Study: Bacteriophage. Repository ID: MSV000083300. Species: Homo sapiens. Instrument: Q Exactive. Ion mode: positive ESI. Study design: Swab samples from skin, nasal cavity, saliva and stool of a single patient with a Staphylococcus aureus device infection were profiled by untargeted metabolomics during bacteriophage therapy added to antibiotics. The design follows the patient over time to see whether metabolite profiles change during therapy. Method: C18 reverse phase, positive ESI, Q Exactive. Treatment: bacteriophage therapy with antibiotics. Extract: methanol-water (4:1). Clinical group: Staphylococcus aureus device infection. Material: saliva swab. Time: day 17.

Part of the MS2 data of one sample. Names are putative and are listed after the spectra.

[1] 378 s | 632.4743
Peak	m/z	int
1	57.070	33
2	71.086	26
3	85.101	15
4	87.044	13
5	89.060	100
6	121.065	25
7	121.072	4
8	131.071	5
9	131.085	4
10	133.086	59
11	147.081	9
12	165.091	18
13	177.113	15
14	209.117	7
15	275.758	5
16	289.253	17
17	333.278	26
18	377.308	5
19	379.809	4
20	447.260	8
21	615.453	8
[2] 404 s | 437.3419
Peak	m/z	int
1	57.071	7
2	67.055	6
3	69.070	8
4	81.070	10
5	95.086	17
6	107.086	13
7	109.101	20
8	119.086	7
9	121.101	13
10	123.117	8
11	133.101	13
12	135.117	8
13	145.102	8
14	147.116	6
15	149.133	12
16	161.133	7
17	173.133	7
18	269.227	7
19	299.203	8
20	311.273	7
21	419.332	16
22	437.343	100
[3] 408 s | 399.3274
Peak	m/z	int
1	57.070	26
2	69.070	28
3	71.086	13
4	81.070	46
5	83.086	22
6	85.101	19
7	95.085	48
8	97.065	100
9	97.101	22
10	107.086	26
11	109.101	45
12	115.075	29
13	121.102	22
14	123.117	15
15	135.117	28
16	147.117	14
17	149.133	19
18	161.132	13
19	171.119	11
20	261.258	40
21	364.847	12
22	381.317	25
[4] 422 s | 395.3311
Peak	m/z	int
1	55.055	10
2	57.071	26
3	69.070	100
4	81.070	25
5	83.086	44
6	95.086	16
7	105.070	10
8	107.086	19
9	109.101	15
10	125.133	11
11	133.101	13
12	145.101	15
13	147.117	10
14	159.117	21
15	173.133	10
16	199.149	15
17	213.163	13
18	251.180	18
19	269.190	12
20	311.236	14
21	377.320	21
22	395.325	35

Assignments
1 (632.4743): C34H66NO9+; most likely C34H62O9 as [M+NH4]+. No structure assigned. Confidence 0.96.
Annotated peaks: 57.070 = C4H9+; 71.086 = C5H11+; 85.101 = C6H13+; 87.044 = C4H7O2+; 121.065 = C8H9O+; 131.071 = C6H11O3+; 131.085 = C10H11+; 147.081 = C10H11O+; 165.091 = C10H13O2+; 209.117 = C12H17O3+; 289.253 = C20H33O+; 333.278 = C22H37O2+; 447.260 = C22H39O9+ loss of C12H27N
2 (437.3419): Composition C30H45O2+; not identified further. Confidence 0.99.
Annotated peaks: 57.071 = C4H9+; 67.055 = C5H7+; 69.070 = C5H9+; 81.070 = C6H9+; 95.086 = C7H11+; 107.086 = C8H11+; 109.101 = C8H13+; 119.086 = C9H11+; 121.101 = C9H13+; 123.117 = C9H15+; 133.101 = C10H13+; 135.117 = C10H15+; 145.102 = C11H13+; 147.116 = C11H15+; 149.133 = C11H17+; 161.133 = C12H17+; 173.133 = C13H17+; 269.227 = C20H29+ loss of C10H16O2; 311.273 = C23H35+ loss of C7H10O2; 419.332 = C30H43O+ loss of H2O; 437.343 = precursor
3 (399.3274): Composition C27H43O2+; not identified further. Likely class: Steroids and steroid derivatives.
Candidates for C27H42O2 [M+H]+, with the chance of each: Cholest-4-ene-3,6-dione, (8x,9x,14x)-, CC(C)CCCC(C)C1CCC2C3CC(=O)C4=CC(=O)CCC4(C)C3CCC12C: 0.07; CC(C)CCCC(C)C1CCC2C3CC=C4C(=O)C(O)=CCC4(C)C3CCC12C: 0.05; 7-Oxo-cholestenone, CC(C)CCCC(C)C1CCC2C3C(=O)C=C4CC(=O)CCC4(C)C3CCC12C: 0.05; CC(C)CCCC(C)C1CCC2C3CCC45OC4C(=O)C=CC5(C)C3CCC12C: 0.04; something else: 0.79
Annotated peaks: 57.070 = C4H9+; 69.070 = C5H9+; 71.086 = C5H11+; 81.070 = C6H9+; 83.086 = C6H11+; 85.101 = C6H13+; 95.085 = C7H11+; 97.065 = C6H9O+; 97.101 = C7H13+; 107.086 = C8H11+; 109.101 = C8H13+; 115.075 = C6H11O2+; 121.102 = C9H13+; 123.117 = C9H15+; 135.117 = C10H15+; 147.117 = C11H15+; 149.133 = C11H17+; 161.132 = C12H17+; 261.258 = C19H33+ loss of C8H10O2
4 (395.3311): Composition C28H43O+; not identified further. Likely class: Steroids and steroid derivatives.
Candidates, with the chance of each: Cerevisterol, CC(C)C(C)C=CC(C)C1CCC2C3=CC(O)C4(O)CC(O)CCC4(C)C3CCC21C as [M+H-2H2O]+: 0.11; CC(C)=C(C)C=CC(C)C1CCC2C3=CC=C4CC(O)CCC4(C)C3CCC21C as [M+H]+: 0.10; CC(C)=C(C)C=CC(C)C1CCC2C3=CC=C4CCCC(O)C4(C)C3CCC21C as [M+H]+: 0.08; something else: 0.71
Annotated peaks: 55.055 = C4H7+; 57.071 = C4H9+; 69.070 = C5H9+; 81.070 = C6H9+; 83.086 = C6H11+; 95.086 = C7H11+; 105.070 = C8H9+; 107.086 = C8H11+; 109.101 = C8H13+; 125.133 = C9H17+; 133.101 = C10H13+; 145.101 = C11H13+; 147.117 = C11H15+; 159.117 = C12H15+; 173.133 = C13H17+; 199.149 = C15H19+ loss of C13H24O; 213.163 = C16H21+ loss of C12H22O; 251.180 = C19H23+ loss of C9H20O; 269.190 = C19H25O+ loss of C9H18; 311.236 = C22H31O+ loss of C6H12; 377.320 = C28H41+ loss of H2O
